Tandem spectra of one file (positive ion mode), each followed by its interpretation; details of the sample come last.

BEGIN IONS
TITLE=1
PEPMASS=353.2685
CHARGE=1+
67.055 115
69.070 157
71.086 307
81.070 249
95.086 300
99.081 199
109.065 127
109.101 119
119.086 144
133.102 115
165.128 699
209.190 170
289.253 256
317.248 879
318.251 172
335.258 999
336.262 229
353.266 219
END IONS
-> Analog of FA 18:2;O; mass difference +56.0262, +C3H4O. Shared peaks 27, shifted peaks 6. Ion C21H37O4+, neutral C21H36O4. The scaffold is a hypothesis. RT 344 s.
Peak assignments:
67.055: C5H7+
69.070: C5H9+
71.086: C5H11+
81.070: C6H9+
95.086: C7H11+
99.081: C6H11O+
109.101: C8H13+
119.086: C9H11+
133.102: C10H13+
165.128: C11H17O+ (C10H20O3 lost)
289.253: C20H33O+ (CH2O2 + H2O lost)
317.248: C21H33O2+ (2 H2O lost)
335.258: C21H35O3+ (H2O lost)
353.266: precursor

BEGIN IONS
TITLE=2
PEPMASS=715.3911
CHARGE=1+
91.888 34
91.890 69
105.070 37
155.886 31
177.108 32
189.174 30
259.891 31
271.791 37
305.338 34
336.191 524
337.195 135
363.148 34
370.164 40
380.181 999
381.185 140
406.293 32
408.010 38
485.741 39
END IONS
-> No annotation. RT 347 s.

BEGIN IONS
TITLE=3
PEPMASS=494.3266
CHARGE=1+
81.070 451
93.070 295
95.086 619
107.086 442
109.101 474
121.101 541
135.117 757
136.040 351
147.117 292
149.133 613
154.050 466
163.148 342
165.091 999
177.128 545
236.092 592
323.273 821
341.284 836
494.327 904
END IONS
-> Ion formula probably C31H44NO4+. RT 348 s.
Peak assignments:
81.070: C6H9+
93.070: C7H9+
95.086: C7H11+
107.086: C8H11+
109.101: C8H13+
121.101: C9H13+
135.117: C10H15+
136.040: C7H6NO2+
147.117: C11H15+
149.133: C11H17+
154.050: C7H8NO3+
163.148: C12H19+
165.091: C10H13O2+
177.128: C12H17O+
236.092: C12H14NO4+
323.273: C24H35+ (C7H9NO4 lost)
341.284: C24H37O+ (C7H7NO3 lost)
494.327: precursor

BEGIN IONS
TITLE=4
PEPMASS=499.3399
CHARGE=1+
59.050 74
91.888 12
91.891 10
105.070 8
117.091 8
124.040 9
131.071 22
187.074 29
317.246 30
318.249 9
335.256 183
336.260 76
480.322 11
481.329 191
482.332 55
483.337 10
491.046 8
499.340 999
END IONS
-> Likely formula C29H48O5 ([M+Na]+, ion C29H48NaO5+). Likely class: Prenol lipids. RT 351 s.
Chance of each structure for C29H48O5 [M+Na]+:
CC1=C(C)C(=O)C(CCC(C)(O)CCCC(C)CCCC(C)CCCC(C)C(=O)O)=C(C)C1=O, p=0.20
Cc1c(C)c2c(c(C)c1O)CCC(C)(CCCC(C)CCCC(C)(O)CCCC(C)C(=O)O)O2 (in silico), p=0.14
not listed, p=0.66
Peak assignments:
59.050: C3H7O+
105.070: C8H9+
117.091: C6H13O2+
131.071: C6H11O3+
187.074: C10H12NaO2+
317.246: C19H34NaO2+ (C10H14O3 lost)
335.256: C19H36NaO3+ (C10H12O2 lost)
481.329: C29H46NaO4+ (H2O lost)
499.340: precursor

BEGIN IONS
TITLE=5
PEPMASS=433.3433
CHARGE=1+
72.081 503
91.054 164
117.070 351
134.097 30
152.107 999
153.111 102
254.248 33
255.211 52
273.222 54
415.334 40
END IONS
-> Likely formula C26H44N2O3 ([M+H]+, ion C26H45N2O3+). Likely class: Carboxylic acids and derivatives. RT 352 s.
Chance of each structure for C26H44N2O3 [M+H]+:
CCCCCCCCCCCC(=O)NC(C(=O)NC(CO)Cc1ccccc1)C(C)C (in silico), p=0.22
not listed, p=0.78
Peak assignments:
72.081: C4H10N+
91.054: C7H7+
117.070: C9H9+
152.107: C9H14NO+
255.211: C19H27+ (C7H18N2O3 lost)
273.222: C19H29O+ (C7H16N2O2 lost)
415.334: C26H43N2O2+ (H2O lost)

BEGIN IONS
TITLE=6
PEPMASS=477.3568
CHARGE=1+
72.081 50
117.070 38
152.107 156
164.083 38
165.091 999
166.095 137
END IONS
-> Ion formula C29H49O5+; adduct and structure open. Likely class: Prenol lipids. RT 352 s.
Peak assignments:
165.091: C10H13O2+

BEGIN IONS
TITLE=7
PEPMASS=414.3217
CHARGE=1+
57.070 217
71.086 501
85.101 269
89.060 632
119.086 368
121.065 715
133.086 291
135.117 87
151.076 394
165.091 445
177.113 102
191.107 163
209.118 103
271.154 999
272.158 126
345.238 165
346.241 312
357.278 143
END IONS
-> Ion formula C23H44NO5+; adduct and structure open. RT 354 s.
Peak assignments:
57.070: C4H9+
71.086: C5H11+
85.101: C6H13+
119.086: C9H11+
121.065: C8H9O+
135.117: C10H15+
151.076: C9H11O2+
165.091: C10H13O2+
191.107: C12H15O2+
209.118: C12H17O3+
271.154: C14H23O5+ (C9H21N lost)

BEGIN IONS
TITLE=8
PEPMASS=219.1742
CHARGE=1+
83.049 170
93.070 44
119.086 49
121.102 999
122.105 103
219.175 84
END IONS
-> Ion formula C15H23O+; adduct and structure open. Likely class: Prenol lipids. RT 355 s.
Chance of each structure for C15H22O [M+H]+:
Curlone, C=C1C=CC(C(C)CC(=O)C=C(C)C)CC1, p=0.43
not listed, p=0.57
Peak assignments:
83.049: C5H7O+ (C10H16 lost)
93.070: C7H9+ (C8H14O lost)
119.086: C9H11+ (C6H12O lost)
121.102: C9H13+ (C6H10O lost)
219.175: precursor

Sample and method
Organism: Homo sapiens
MS platform: Q Exactive
Preparation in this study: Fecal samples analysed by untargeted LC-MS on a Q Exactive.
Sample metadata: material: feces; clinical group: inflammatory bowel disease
Title: IBD Stool Samples Metabolomics
Keywords: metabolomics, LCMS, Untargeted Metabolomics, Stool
